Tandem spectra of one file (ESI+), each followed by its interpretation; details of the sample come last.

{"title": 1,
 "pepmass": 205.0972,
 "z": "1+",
 "peaks": [[118.0651, 3708, "C8H8N+ (piece *c1c[nH]c2ccccc12)"], [132.0808, 1077, "C9H10N+ (piece *Cc1c[nH]c2ccccc12)"], [142.0652, 391, "C10H8N+ loss of CH5NO2"], [143.0730, 521], [144.0808, 2023, "C10H10N+ loss of CH3NO2"], [146.0600, 9111, "C9H8NO+ loss of C2H5NO"], [159.0916, 955, "C10H11N2+ tryptophan immonium"], [170.0600, 813, "C11H8NO+ loss of H2O + NH3"], [188.0706, 10000, "C11H10NO2+ loss of NH3"]]}
Call: Level 2: Tryptophan | C11H12N2O2 | [M+H]+ | NC(Cc1c[nH]c2ccccc12)C(=O)O. Belongs to Organoheterocyclic compounds > Indoles and derivatives. Retention 0.9 min.

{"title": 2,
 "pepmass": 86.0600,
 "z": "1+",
 "peaks": [[53.0026, 173], [57.0577, 234], [58.0654, 259, "C3H8N+ loss of CO"], [68.0495, 168, "C4H6N+ loss of H2O"], [69.0336, 1661, "C4H5O+ loss of NH3"], [69.0700, 1152], [86.0600, 10000, "C4H8NO+ precursor"]]}
Call: C4H8NO+; most likely C4H7NO as [M+H]+. No structure assigned. Confidence 0.95. Retention 0.9 min.
Candidates, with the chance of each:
- 2-Pyrrolidinone, OC1=NCCC1 as [M+H]+, p=6%
- gamma-Aminobutyric acid, NCCCC(=O)O as [M+H-H2O]+, p=4%
- other, p=90%

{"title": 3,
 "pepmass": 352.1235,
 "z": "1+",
 "peaks": [[60.0447, 2258, "C2H6NO+"], [68.0496, 923, "C4H6N+"], [84.0445, 1017, "C4H6NO+"], [85.0285, 757, "C4H5O2+"], [95.0491, 962, "C6H7O+"], [110.0600, 848, "C6H8NO+"], [112.0392, 1299, "C5H6NO2+"], [121.0285, 5864, "C7H5O2+"], [123.0440, 1321, "C7H7O2+"], [150.0552, 1082, "C8H8NO2+"], [151.0390, 1915, "C8H7O3+"], [154.0499, 992, "C7H8NO3+ loss of C6H14O7"], [167.0341, 2386, "C8H7O4+ loss of C5H15NO6"], [178.0499, 897, "C9H8NO3+ loss of C4H14O7"], [179.0339, 2289, "C9H7O4+ loss of C4H15NO6"], [196.0604, 1494], [197.0447, 1951], [214.0711, 1143, "C9H12NO5+ loss of C4H10O5"], [232.0822, 1055, "C9H14NO6+ loss of C4H8O4"], [256.0815, 1000, "C11H14NO6+ loss of C2H8O4"], [274.0922, 10000, "C11H16NO7+ loss of C2H6O3"], [334.1132, 2170, "C13H20NO9+ loss of H2O"]]}
Call: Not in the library, but it fragments like Aceneuramic acid (CC(=O)NC(C(O)CC(=O)C(=O)O)C(O)C(O)C(O)CO) offset by +42.0106 = +C2H2O. That gives C13H21NO10 ([M+H]+). Probably an acetyl group added; the site is not known. Retention 1.0 min.

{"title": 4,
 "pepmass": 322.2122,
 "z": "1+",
 "peaks": [[67.0543, 1066, "C5H7+"], [70.0652, 1823, "C4H8N+"], [72.0809, 4768, "C4H10N+"], [81.0697, 1142, "C6H9+"], [84.0444, 539, "C4H6NO+"], [84.0807, 1345, "C5H10N+"], [86.0961, 310], [95.0854, 556, "C7H11+"], [97.0280, 308], [110.0713, 545, "C5H8N3+"], [112.0505, 551, "C4H6N3O+"], [117.0334, 1094, "C8H5O+"], [145.0285, 3933, "C9H5O2+ loss of C8H23N3O"], [149.0594, 1046, "C9H9O2+ loss of C8H19N3O"], [152.0569, 2028], [163.0387, 460, "C9H7O3+ loss of C8H21N3"], [166.0719, 1130], [177.0547, 10000, "C10H9O3+ loss of C7H19N3"], [234.1129, 6245, "C13H16NO3+ loss of C4H12N2"], [251.1384, 439, "C13H19N2O3+ loss of C4H9N"], [305.1862, 4309, "C17H25N2O3+ loss of NH3"], [322.2126, 4106, "C17H28N3O3+ precursor"]]}
Call: C17H28N3O3+; most likely C17H27N3O3 as [M+H]+. No structure assigned. Confidence 0.95. Retention 1.1 min.
Candidates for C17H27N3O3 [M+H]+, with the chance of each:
- COc1cc(C=CC(=O)NCCCNCCCCN)ccc1O (in silico), p=18%
- COc1cc(C=CC(=O)NCCCCNCCCN)ccc1O, p=16%
- other, p=66%

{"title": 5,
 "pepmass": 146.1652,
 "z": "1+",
 "peaks": [[58.0654, 793, "C3H8N+ loss of C4H12N2"], [72.0808, 10000, "C4H10N+ (piece *CCCCN)"], [75.0917, 427, "C3H11N2+ loss of C4H9N"], [84.0808, 694], [86.0965, 423, "C5H12N+ loss of C2H8N2"], [91.0543, 551], [100.0216, 844], [100.0757, 374], [112.1121, 2377], [118.0652, 2487], [129.1387, 800, "C7H17N2+ loss of NH3"], [146.1652, 542, "C7H20N3+ precursor"]]}
Call: Best structure, with high confidence: spermidine, NCCCCNCCCN (C7H19N3, [M+H]+). Class: Organonitrogen compounds. Confidence 0.98. Retention 1.1 min.
Candidates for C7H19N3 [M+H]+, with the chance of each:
- spermidine, NCCCCNCCCN, p=98%
- other, p=2%

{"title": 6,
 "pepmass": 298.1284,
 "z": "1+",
 "peaks": [[85.0284, 638, "C4H5O2+"], [87.0315, 1729], [91.0542, 2515, "C7H7+"], [103.0542, 1111, "C8H7+ loss of C6H13NO6"], [105.0698, 767, "C8H9+ loss of C6H11NO6"], [107.0490, 469, "C7H7O+ loss of C7H13NO5"], [120.0808, 4026, "C8H10N+ loss of C6H10O6"], [130.0651, 1902, "C9H8N+ loss of C5H12O6"], [131.0489, 451, "C9H7O+ loss of C5H13NO5"], [131.0577, 1521], [132.0808, 2617, "C9H10N+ loss of C5H10O6"], [144.0808, 1385, "C10H10N+ loss of C4H10O6"], [156.0808, 1438, "C11H10N+ loss of C3H10O6"], [166.0723, 1006], [166.0863, 426, "C9H12NO2+ loss of C5H8O4"], [198.0914, 923, "C13H12NO+ loss of CH8O5"], [216.1019, 1261, "C13H14NO2+ loss of CH6O4"], [234.1124, 6270, "C13H16NO3+ loss of CH2O2 + H2O"], [252.1230, 997, "C13H18NO4+ loss of CH2O2"], [262.1074, 5703, "C14H16NO4+ loss of 2 H2O"], [280.1179, 10000, "C14H18NO5+ loss of H2O"], [298.1281, 422, "C14H20NO6+ precursor"]]}
Call: Level 3: related to the [M+H]+ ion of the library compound, O=CC(NC(Cc1ccccc1)C(=O)O)C(O)C(O)C(O)CO, with -CH2O (-30.0106 Da). That gives C14H19NO6 ([M+H]+). The link is tentative. Retention 0.9 min.

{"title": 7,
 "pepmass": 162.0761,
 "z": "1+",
 "peaks": [[56.0498, 1511, "C3H6N+ loss of C3H6O4"], [60.0810, 778], [72.0808, 814], [84.0444, 10000, "C4H6NO+ loss of C2H6O3"], [84.9597, 937], [85.0284, 542, "C4H5O2+ loss of C2H7NO2"], [102.0550, 431, "C4H8NO2+ loss of C2H4O2"], [102.0914, 807], [103.0390, 1029, "C4H7O3+ loss of C2H5NO"], [116.0489, 363], [116.0706, 4631, "C5H10NO2+ loss of CH2O2"], [120.0807, 401], [130.0499, 2268, "C5H8NO3+ loss of CH4O"], [134.0602, 482], [144.0445, 318], [145.0287, 393], [145.0495, 679, "C6H9O4+ loss of NH3"], [162.0779, 836, "C6H12NO4+ precursor"]]}
Call: Level 3: C6H11NO4 | [M+H]+ | Glutamic acid gamma methyl ester or isomer | COC(=O)CCC(N)C(=O)O. Retention 0.9 min.

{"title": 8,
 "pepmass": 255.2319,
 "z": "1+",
 "peaks": [[55.0546, 6885, "C4H7+"], [57.0702, 9795, "C4H9+ loss of C12H22O2"], [67.0544, 4492, "C5H7+ loss of C11H24O2"], [69.0699, 10000, "C5H9+ loss of C11H22O2"], [71.0856, 4578, "C5H11+ loss of C11H20O2"], [79.0543, 3254, "C6H7+ loss of C10H24O2"], [81.0698, 7422, "C6H9+ loss of C10H22O2"], [83.0855, 7227, "C6H11+ loss of C10H20O2"], [84.0808, 2115], [85.1012, 2089, "C6H13+ loss of C10H18O2"], [93.0700, 4905, "C7H9+ loss of C9H22O2"], [95.0856, 6680, "C7H11+ loss of C9H20O2"], [97.0647, 2419, "C6H9O+ loss of C10H22O"], [97.1013, 4231, "C7H13+ loss of C9H18O2"], [107.0854, 4504, "C8H11+ loss of C8H20O2"], [109.1013, 2820, "C8H13+ loss of C8H18O2"], [121.1010, 3708, "C9H13+ loss of C7H18O2"], [135.1171, 4221, "C10H15+ loss of C6H16O2"], [149.1325, 3545], [174.0218, 4392], [219.2107, 5464, "C16H27+ loss of 2 H2O"], [237.2207, 2844, "C16H29O+ loss of H2O"]]}
Call: 16-hydroxypalmitic acid, C16H32O3, [M+H-H2O]+, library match (level 2). SMILES O=C(O)CCCCCCCCCCCCCCCO Shorthand FA 16:0;O. Chain isomers are possible. Class: Fatty Acyls. Retention 0.9 min.

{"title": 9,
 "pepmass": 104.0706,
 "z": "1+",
 "peaks": [[58.0654, 4003, "C3H8N+ loss of CH2O2"], [60.0810, 8960, "C3H10N+ loss of CO2"], [61.0109, 511], [68.0496, 313], [69.0336, 3020, "C4H5O+ loss of H2O + NH3"], [86.0600, 2834, "C4H8NO+ loss of H2O"], [86.0963, 347], [87.0440, 10000, "C4H7O2+ loss of NH3"], [104.0708, 816, "C4H10NO2+ precursor"]]}
Call: Composition C4H10NO2+; not identified further. Confidence 1.00. Retention 1.1 min.

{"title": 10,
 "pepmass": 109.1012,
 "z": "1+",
 "peaks": [[53.0390, 2133, "C4H5+ loss of C4H8"], [55.0546, 716, "C4H7+ loss of C4H6"], [65.0388, 546, "C5H5+ loss of C3H8"], [67.0544, 10000, "C5H7+ loss of C3H6"], [68.0496, 519], [69.0700, 526, "C5H9+ loss of C3H4"], [79.0543, 1392, "C6H7+ loss of C2H6"], [81.0335, 5331], [81.0699, 4404, "C6H9+ loss of C2H4"], [82.0652, 1295], [109.1012, 5290, "C8H13+ precursor"]]}
Call: Composition C8H13+; not identified further. Confidence 1.00. Retention 1.1 min.

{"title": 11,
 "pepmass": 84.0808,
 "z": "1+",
 "peaks": [[55.0546, 247, "C4H7+ loss of CH3N"], [56.0498, 4055, "C3H6N+ loss of C2H4"], [67.0543, 229, "C5H7+ loss of NH3"], [84.0808, 10000, "C5H10N+ precursor"]]}
Call: Composition C5H10N+; not identified further. Confidence 1.00. Retention 1.1 min.

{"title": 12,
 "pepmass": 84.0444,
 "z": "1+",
 "peaks": [[55.0546, 246], [56.0498, 4714, "C3H6N+ loss of CO"], [67.0544, 242], [84.0444, 10000, "C4H6NO+ precursor"]]}
Call: Composition C4H6NO+; not identified further. Possibly formed in the source. Confidence 0.99. Retention 0.9 min.

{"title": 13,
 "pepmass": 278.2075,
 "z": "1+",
 "peaks": [[58.0654, 1193, "C3H8N+"], [70.0652, 1864, "C4H8N+"], [72.0808, 8071, "C4H10N+"], [84.0808, 6782, "C5H10N+ loss of C7H18N2O4"], [86.0600, 432, "C4H8NO+ loss of C8H20N2O3"], [98.0966, 1180, "C6H12N+ loss of C6H16N2O4"], [99.0916, 613, "C5H11N2+ loss of C7H17NO4"], [112.1121, 6841, "C7H14N+ loss of C5H14N2O4"], [120.0807, 555, "C8H10N+ loss of C4H18N2O4"], [129.1386, 3274, "C7H17N2+ loss of C5H11NO4"], [144.1019, 930, "C7H14NO2+ loss of C5H14N2O2"], [146.0812, 544, "C6H12NO3+ loss of C6H16N2O"], [146.1654, 865, "C7H20N3+ loss of C5H8O4"], [155.1177, 1227], [168.1021, 632, "C9H14NO2+ loss of C3H14N2O2"], [186.1127, 2305, "C9H16NO3+ loss of C3H12N2O"], [188.1756, 408, "C9H22N3O+ loss of C3H6O3"], [204.1228, 1859, "C9H18NO4+ loss of C3H10N2"], [209.1494, 545, "C8H21N2O4+ loss of C4H7N"], [242.1857, 1479, "C12H24N3O2+ loss of 2 H2O"], [260.1971, 745, "C12H26N3O3+ loss of H2O"], [278.2075, 10000, "C12H28N3O4+ precursor"]]}
Call: C12H28N3O4+; most likely C12H27N3O4 as [M+H]+. No structure assigned. Confidence 0.94. Retention 0.9 min.

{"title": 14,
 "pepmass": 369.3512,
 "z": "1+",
 "peaks": [[57.0702, 1576, "C4H9+"], [67.0543, 2013, "C5H7+"], [69.0700, 1833, "C5H9+"], [81.0699, 4470, "C6H9+"], [83.0855, 2019, "C6H11+"], [93.0699, 2291, "C7H9+"], [95.0855, 5083, "C7H11+"], [105.0699, 2593, "C8H9+"], [107.0856, 1697, "C8H11+"], [109.1013, 3640, "C8H13+"], [119.0854, 2037, "C9H11+"], [121.1010, 1566, "C9H13+"], [123.1168, 1572, "C9H15+"], [133.1012, 1748, "C10H13+"], [135.1169, 2737, "C10H15+"], [147.1168, 5259, "C11H15+"], [149.1323, 1493, "C11H17+"], [161.1324, 3953, "C12H17+"], [175.1479, 1193, "C13H19+ loss of C14H26"], [252.0726, 1892], [253.0757, 3896], [369.3511, 10000, "C27H45+ precursor"]]}
Call: Composition C27H45+; not identified further. Class: Steroids and steroid derivatives. Confidence 1.00. Retention 1.0 min.

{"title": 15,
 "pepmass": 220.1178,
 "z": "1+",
 "peaks": [[57.0702, 677, "C4H9+ loss of C5H9NO5"], [59.0494, 517, "C3H7O+ loss of C6H11NO4"], [67.0544, 632, "C5H7+ loss of C4H11NO5"], [69.0700, 518, "C5H9+ loss of C4H9NO5"], [70.0288, 835, "C3H4NO+ loss of C6H14O4"], [72.0445, 1046, "C3H6NO+ loss of C6H12O4"], [73.0285, 312, "C3H5O2+ loss of C6H13NO3"], [85.0648, 1120, "C5H9O+ loss of C4H9NO4"], [90.0550, 10000, "C3H8NO2+ loss of C6H10O3"], [95.0492, 575, "C6H7O+ loss of C3H11NO4"], [98.0237, 1626, "C4H4NO2+ loss of C5H14O3"], [103.0754, 662, "C5H11O2+ (piece *C(O)C(C)(C)CO)"], [116.0343, 1429, "C4H6NO3+ (piece *C(=O)NCCC(=O)O)"], [124.0758, 1713, "C7H10NO+ loss of C2H8O4"], [142.0863, 648, "C7H12NO2+ loss of C2H6O3"], [184.0970, 2130, "C9H14NO3+ loss of 2 H2O"], [202.1075, 3445, "C9H16NO4+ loss of H2O"], [220.1180, 5039, "C9H18NO5+ precursor"]]}
Call: pantothenic acid, C9H17NO5, [M+H]+, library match (level 2). SMILES CC(C)(CO)C(O)C(=O)NCCC(=O)O. Retention 1.0 min.

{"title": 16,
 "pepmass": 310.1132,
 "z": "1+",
 "peaks": [[60.0446, 2146, "C2H6NO+"], [68.0496, 1418, "C4H6N+"], [70.0652, 4346], [84.0444, 2242, "C4H6NO+"], [98.0600, 1370], [112.0392, 2034, "C5H6NO2+ loss of C6H14O7"], [121.0284, 8652, "C7H5O2+ loss of C4H15NO7"], [123.0440, 1201, "C7H7O2+ loss of C4H13NO7"], [126.0551, 1350, "C6H8NO2+ loss of C5H12O7"], [130.0498, 1840, "C5H8NO3+ loss of C6H12O6"], [150.0550, 1467, "C8H8NO2+ loss of C3H12O7"], [151.0390, 2002, "C8H7O3+ loss of C3H13NO6"], [154.0499, 1548, "C7H8NO3+ loss of C4H12O6"], [167.0338, 4026, "C8H7O4+ loss of C3H13NO5"], [179.0340, 1383, "C9H7O4+ loss of C2H13NO5"], [196.0606, 1437, "C9H10NO4+ loss of C2H10O5"], [197.0444, 3223, "C9H9O5+ loss of C2H11NO4"], [213.1233, 2047], [214.0709, 1289, "C9H12NO5+ loss of C2H8O4"], [232.0816, 1716, "C9H14NO6+ loss of C2H6O3"], [274.0921, 10000, "C11H16NO7+ loss of 2 H2O"], [292.1020, 2546, "C11H18NO8+ loss of H2O"]]}
Call: Level 2: N-acetylneuraminate | C11H19NO9 | [M+H]+ | OC1(C(=O)O)CC(O)C(NC(C)=O)C(C(O)C(O)CO)O1 The spectrum does not separate it from Aceneuramic acid (CC(=O)NC(C(O)CC(=O)C(=O)O)C(O)C(O)C(O)CO). (Organic oxygen compounds > Organooxygen compounds). Retention 0.9 min.

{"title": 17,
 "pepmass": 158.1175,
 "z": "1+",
 "peaks": [[56.0498, 2277, "C3H6N+ loss of C5H10O2"], [67.0544, 797, "C5H7+ loss of C3H9NO2"], [69.0700, 1470, "C5H9+ loss of C3H7NO2"], [70.0652, 5420, "C4H8N+ loss of C4H8O2"], [72.0809, 757, "C4H10N+ loss of C4H6O2"], [78.9971, 4443], [84.0444, 2561, "C4H6NO+ loss of C4H10O"], [84.0808, 2181, "C5H10N+ loss of C3H6O2"], [86.0965, 1752, "C5H12N+ loss of C3H4O2"], [97.0076, 3547], [98.0601, 3027, "C5H8NO+ loss of C3H8O"], [102.0550, 1071, "C4H8NO2+ loss of C4H8"], [106.9919, 9272], [111.9683, 1400], [112.0757, 8682, "C6H10NO+ loss of C2H6O"], [112.1121, 10000, "C7H14N+ loss of CH2O2"], [116.0706, 1183, "C5H10NO2+ loss of C3H6"], [125.0025, 5972], [130.0651, 1331], [130.0865, 800, "C6H12NO2+ loss of C2H4"], [140.0706, 2197], [158.1173, 6045, "C8H16NO2+ precursor"]]}
Call: Composition C8H16NO2+; not identified further. Confidence 0.96. Retention 1.1 min.

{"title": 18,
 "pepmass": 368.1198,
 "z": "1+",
 "peaks": [[117.0546, 417], [136.0618, 1832, "C5H6N5+"], [148.0617, 553, "C6H6N5+"], [162.0774, 3074, "C7H8N5+"], [188.0566, 1344, "C8H6N5O+ loss of C6H12O6"], [192.0515, 1464, "C7H6N5O2+ loss of C7H12O5"], [206.0673, 712, "C8H8N5O2+ loss of C6H10O5"], [211.1050, 340], [234.0622, 930, "C9H8N5O3+ loss of C5H10O4"], [252.0727, 10000, "C9H10N5O4+ loss of C5H8O3"], [368.1205, 660, "C14H18N5O7+ precursor"]]}
Call: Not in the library, but it fragments like S-N6-succinyladenosine (O=C(O)CC(Nc1ncnc2c1ncn2C1OC(CO)C(O)C1O)C(=O)O) offset by -15.9949 = -O. Formula C14H17N5O7, [M+H]+. The link is tentative. Retention 0.9 min.

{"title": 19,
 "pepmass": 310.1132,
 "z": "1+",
 "peaks": [[60.0447, 2041, "C2H6NO+"], [68.0496, 1602, "C4H6N+"], [70.0652, 1934], [84.0443, 2255, "C4H6NO+"], [112.0392, 1945, "C5H6NO2+ loss of C6H14O7"], [121.0284, 8428, "C7H5O2+ loss of C4H15NO7"], [123.0439, 1228, "C7H7O2+ loss of C4H13NO7"], [126.0551, 1251, "C6H8NO2+ loss of C5H12O7"], [130.0500, 1659, "C5H8NO3+ loss of C6H12O6"], [136.0396, 1274, "C7H6NO2+ loss of C4H14O7"], [150.0550, 1379, "C8H8NO2+ loss of C3H12O7"], [151.0390, 1571, "C8H7O3+ loss of C3H13NO6"], [154.0501, 1151, "C7H8NO3+ loss of C4H12O6"], [167.0339, 3877, "C8H7O4+ loss of C3H13NO5"], [172.0604, 1165, "C7H10NO4+ loss of C4H10O5"], [179.0340, 1735, "C9H7O4+ loss of C2H13NO5"], [196.0605, 1396, "C9H10NO4+ loss of C2H10O5"], [197.0443, 2786, "C9H9O5+ loss of C2H11NO4"], [232.0813, 1975, "C9H14NO6+ loss of C2H6O3"], [256.0817, 1221, "C11H14NO6+ loss of 3 H2O"], [274.0921, 10000, "C11H16NO7+ loss of 2 H2O"], [292.1020, 1986, "C11H18NO8+ loss of H2O"]]}
Call: Neutral formula C11H19NO9 ([M+H]+); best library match N-acetylneuraminate, SMILES N(C(C)=O)C1C(O)CC(O)(C(=O)O)OC1C(O)C(O)CO. Alternative with the same formula: Aceneuramic acid (CC(=O)NC(C(O)CC(=O)C(=O)O)C(O)C(O)C(O)CO). Class: Organic oxygen compounds / Organooxygen compounds. Retention 1.1 min.

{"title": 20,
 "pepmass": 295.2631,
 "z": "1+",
 "peaks": [[55.0546, 6904, "C4H7+"], [57.0702, 2925, "C4H9+"], [67.0544, 7178, "C5H7+"], [69.0700, 9595, "C5H9+"], [79.0543, 2883, "C6H7+"], [81.0699, 10000, "C6H9+"], [83.0855, 7256, "C6H11+"], [91.0541, 3547, "C7H7+"], [93.0699, 4263, "C7H9+"], [95.0855, 9014, "C7H11+"], [97.1012, 5107, "C7H13+ loss of C12H22O2"], [105.0698, 2527, "C8H9+ loss of C11H26O2"], [107.0856, 3188, "C8H11+ loss of C11H24O2"], [109.1013, 4934, "C8H13+ loss of C11H22O2"], [119.0856, 3362, "C9H11+ loss of C10H24O2"], [121.1011, 3135, "C9H13+ loss of C10H22O2"], [123.1167, 2300, "C9H15+ loss of C10H20O2"], [133.1011, 3357, "C10H13+ loss of C9H22O2"], [147.1168, 2737, "C11H15+ loss of C8H20O2"], [149.1326, 2440, "C11H17+ loss of C8H18O2"], [245.2265, 8521, "C18H29+ loss of CH6O2"], [263.2370, 9282, "C18H31O+ loss of CH4O"]]}
Call: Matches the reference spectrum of FA 18:1;O methyl ester: C19H36O3, ion [M+H-H2O]+. The places of the oxygens and of any double bond are not determined. Retention 0.9 min.

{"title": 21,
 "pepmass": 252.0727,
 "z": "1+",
 "peaks": [[121.0509, 605, "C5H5N4+ loss of C4H5NO4"], [135.0667, 672, "C6H7N4+ loss of C3H3NO4"], [136.0618, 4668, "C5H6N5+ loss of C4H4O4"], [148.0618, 1213, "C6H6N5+ loss of C3H4O4"], [160.0616, 446, "C7H6N5+ loss of C2H4O4"], [162.0774, 7451, "C7H8N5+ loss of C2H2O4"], [188.0567, 1799, "C8H6N5O+ loss of CH2O2 + H2O"], [192.0516, 3040, "C7H6N5O2+ loss of C2H4O2"], [206.0673, 1027, "C8H8N5O2+ loss of CH2O2"], [234.0622, 1058, "C9H8N5O3+ loss of H2O"], [252.0727, 10000, "C9H10N5O4+ precursor"]]}
Call: Composition C9H10N5O4+; not identified further. Class: Carboxylic acids and derivatives. Confidence 1.00. Retention 1.0 min.

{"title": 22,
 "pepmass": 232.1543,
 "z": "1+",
 "peaks": [[60.0811, 743, "C3H10N+ loss of C8H12O4"], [85.0284, 10000, "C4H5O2+ loss of C7H17NO2"], [173.0809, 1234, "C8H13O4+ loss of C3H9N"], [232.1543, 3582, "C11H22NO4+ precursor"]]}
Call: Level 3: CAR 4:0 | C11H21NO4 | [M+H]+. Branching and the place of the chain on the backbone are not determined. Retention 0.9 min.

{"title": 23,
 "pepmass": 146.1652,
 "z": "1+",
 "peaks": [[58.0654, 762, "C3H8N+ loss of C4H12N2"], [72.0808, 10000, "C4H10N+ (piece *CCCCN)"], [75.0918, 377, "C3H11N2+ loss of C4H9N"], [84.0808, 861], [91.0542, 510], [100.0216, 579], [112.1120, 2405], [118.0651, 1394], [119.0491, 560], [129.1388, 739, "C7H17N2+ loss of NH3"], [146.1652, 475, "C7H20N3+ precursor"]]}
Call: Neutral formula C7H19N3 ([M+H]+); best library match spermidine, SMILES NCCCCNCCCN. (Organic nitrogen compounds / Organonitrogen compounds). Retention 0.9 min.

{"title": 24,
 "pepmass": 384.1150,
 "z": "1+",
 "peaks": [[136.0619, 1863, "C5H6N5+ protonated adenine"], [148.0618, 554, "C6H6N5+"], [162.0774, 3521, "C7H8N5+"], [188.0568, 1267, "C8H6N5O+ loss of C6H12O7"], [192.0517, 1732, "C7H6N5O2+ loss of C7H12O6"], [206.0673, 759, "C8H8N5O2+ loss of C6H10O6"], [234.0622, 1130, "C9H8N5O3+ loss of C5H10O5"], [252.0728, 10000, "C9H10N5O4+ (piece *n1cnc2c(NC(CC(=O)O)C(=O)O)ncnc21)"], [384.1149, 2896, "C14H18N5O8+ precursor"]]}
Call: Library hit: S-N6-succinyladenosine; C14H17N5O8; [M+H]+; O=C(O)CC(Nc1ncnc2c1ncn2C1OC(CO)C(O)C1O)C(=O)O. Retention 1.0 min.

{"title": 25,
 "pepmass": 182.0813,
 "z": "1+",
 "peaks": [[91.0542, 2454, "C7H7+ loss of C2H5NO3"], [95.0492, 1001, "C6H7O+ loss of C3H5NO2"], [119.0491, 3281, "C8H7O+ loss of CH5NO2"], [123.0440, 4304, "C7H7O2+ loss of C2H5NO"], [136.0758, 10000, "C8H10NO+ loss of CH2O2"], [147.0440, 1429, "C9H7O2+ loss of H2O + NH3"], [165.0546, 3530, "C9H9O3+ loss of NH3"], [182.0809, 787, "C9H12NO3+ precursor"]]}
Call: Composition C9H12NO3+; not identified further. Class: Carboxylic acids and derivatives. Confidence 1.00. Retention 1.1 min.

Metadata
Species: Mus musculus
Instrument: Q Exactive
Study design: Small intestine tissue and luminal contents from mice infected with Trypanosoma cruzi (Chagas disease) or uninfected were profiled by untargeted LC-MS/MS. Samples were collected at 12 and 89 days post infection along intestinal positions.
Sample metadata: method: C8 reverse phase, positive mode, Q Exactive ddMS2; time: 89 days post infection; material: small intestine tissue; health: healthy; treatment: uninfected control; distance from anus: 35 cm; setting: jejunum
Project: Mice GIMap Small-Intestine Positive
